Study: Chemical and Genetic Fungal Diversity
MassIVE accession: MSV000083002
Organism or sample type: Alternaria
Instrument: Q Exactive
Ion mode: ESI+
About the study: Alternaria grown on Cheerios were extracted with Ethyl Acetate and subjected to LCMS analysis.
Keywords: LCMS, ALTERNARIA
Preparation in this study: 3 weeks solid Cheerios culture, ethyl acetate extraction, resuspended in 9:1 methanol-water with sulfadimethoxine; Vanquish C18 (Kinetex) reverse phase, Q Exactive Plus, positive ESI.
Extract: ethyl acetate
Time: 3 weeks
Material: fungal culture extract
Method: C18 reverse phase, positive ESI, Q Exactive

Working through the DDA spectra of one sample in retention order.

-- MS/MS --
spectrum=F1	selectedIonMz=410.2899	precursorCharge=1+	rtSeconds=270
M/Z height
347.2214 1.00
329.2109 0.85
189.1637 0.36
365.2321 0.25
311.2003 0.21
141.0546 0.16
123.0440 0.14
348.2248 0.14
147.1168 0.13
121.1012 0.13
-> Ion C23H40NO5+, likely [M+NH4]+ of C23H36O5; structure open. Likely class: Prenol lipids. Estimated probability 0.96.
Fragment ions: 365.2321 C21H33O5+; 347.2214 C21H31O4+; 329.2109 C21H29O3+; 311.2003 C21H27O2+; 189.1637 C14H21+; 147.1168 C11H15+; 141.0546 C7H9O3+; 123.0440 C7H7O2+

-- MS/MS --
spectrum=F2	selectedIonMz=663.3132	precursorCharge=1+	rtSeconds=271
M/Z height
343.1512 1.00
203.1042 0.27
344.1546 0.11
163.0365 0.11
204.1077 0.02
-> The ion is C36H48NaO10+. Estimated probability 0.92.
Fragment ions: 343.1512 C18H24NaO5+; 203.1042 C11H16NaO2+; 163.0365 C7H8NaO3+

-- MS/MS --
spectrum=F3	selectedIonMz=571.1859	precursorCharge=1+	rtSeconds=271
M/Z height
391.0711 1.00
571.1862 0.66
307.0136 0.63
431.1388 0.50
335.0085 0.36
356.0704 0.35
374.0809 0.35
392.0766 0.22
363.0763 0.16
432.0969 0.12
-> Best formula C25H24F2N8O6 as [M+H]+; not identified further.
Fragment ions: 571.1862 C25H25F2N8O6+ (precursor); 432.0969 C21H13FN6O4+•; 356.0704 C15H8F2N7O2+

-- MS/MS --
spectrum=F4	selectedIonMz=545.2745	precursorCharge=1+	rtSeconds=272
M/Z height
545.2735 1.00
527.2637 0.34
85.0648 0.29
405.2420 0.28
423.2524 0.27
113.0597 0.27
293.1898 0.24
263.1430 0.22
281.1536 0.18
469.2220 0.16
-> The ion is best explained as C30H41O9+.
Fragment ions: 545.2735 C30H41O9+ (precursor); 527.2637 C30H39O8+; 469.2220 C27H33O7+; 423.2524 C27H35O4+; 405.2420 C27H33O3+; 293.1898 C21H25O+; 281.1536 C19H21O2+; 263.1430 C19H19O+; 113.0597 C6H9O2+; 85.0648 C5H9O+

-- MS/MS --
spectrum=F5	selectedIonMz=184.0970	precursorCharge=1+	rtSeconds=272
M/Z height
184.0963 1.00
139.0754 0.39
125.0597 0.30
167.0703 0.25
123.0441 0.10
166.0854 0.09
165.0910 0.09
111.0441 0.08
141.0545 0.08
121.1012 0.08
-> The ion is C9H14NO3+. Estimated probability 1.00.
Fragment ions: 184.0963 C9H14NO3+ (precursor); 167.0703 C9H11O3+; 166.0854 C9H12NO2+; 141.0545 C7H9O3+; 139.0754 C8H11O2+; 125.0597 C7H9O2+; 123.0441 C7H7O2+; 111.0441 C6H7O2+

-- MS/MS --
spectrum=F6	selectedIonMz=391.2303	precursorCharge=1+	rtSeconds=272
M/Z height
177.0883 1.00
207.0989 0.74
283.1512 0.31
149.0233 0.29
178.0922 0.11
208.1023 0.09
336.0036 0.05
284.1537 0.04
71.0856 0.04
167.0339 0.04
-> [M+H]+ of C15H30N6O6. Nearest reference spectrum Hexa(methoxymethyl)melamine, COCN(COC)c1nc(N(COC)COC)nc(N(COC)COC)n1; the fit is partial, so an isomer is as likely. (Organic nitrogen compounds / Organonitrogen compounds).
Fragment ions: 207.0989 C8H11N6O+; 177.0883 C7H9N6+

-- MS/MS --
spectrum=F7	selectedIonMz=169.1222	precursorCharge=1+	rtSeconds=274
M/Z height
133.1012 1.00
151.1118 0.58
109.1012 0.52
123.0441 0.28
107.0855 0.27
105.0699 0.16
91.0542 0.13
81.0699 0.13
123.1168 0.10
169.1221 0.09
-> The ion is C10H17O2+. Likely class: Lactones. Estimated probability 1.00.
Fragment ions: 169.1221 C10H17O2+ (precursor); 151.1118 C10H15O+; 133.1012 C10H13+; 123.1168 C9H15+; 109.1012 C8H13+; 107.0855 C8H11+; 105.0699 C8H9+; 91.0542 C7H7+; 81.0699 C6H9+

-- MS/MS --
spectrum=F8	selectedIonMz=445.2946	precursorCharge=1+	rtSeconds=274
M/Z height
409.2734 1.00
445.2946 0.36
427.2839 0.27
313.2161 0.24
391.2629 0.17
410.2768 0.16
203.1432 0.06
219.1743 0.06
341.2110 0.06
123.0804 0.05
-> The ion is C27H41O5+. Estimated probability 1.00.
Fragment ions: 445.2946 C27H41O5+ (precursor); 427.2839 C27H39O4+; 409.2734 C27H37O3+; 391.2629 C27H35O2+; 341.2110 C22H29O3+; 313.2161 C21H29O2+; 219.1743 C15H23O+; 203.1432 C14H19O+; 123.0804 C8H11O+
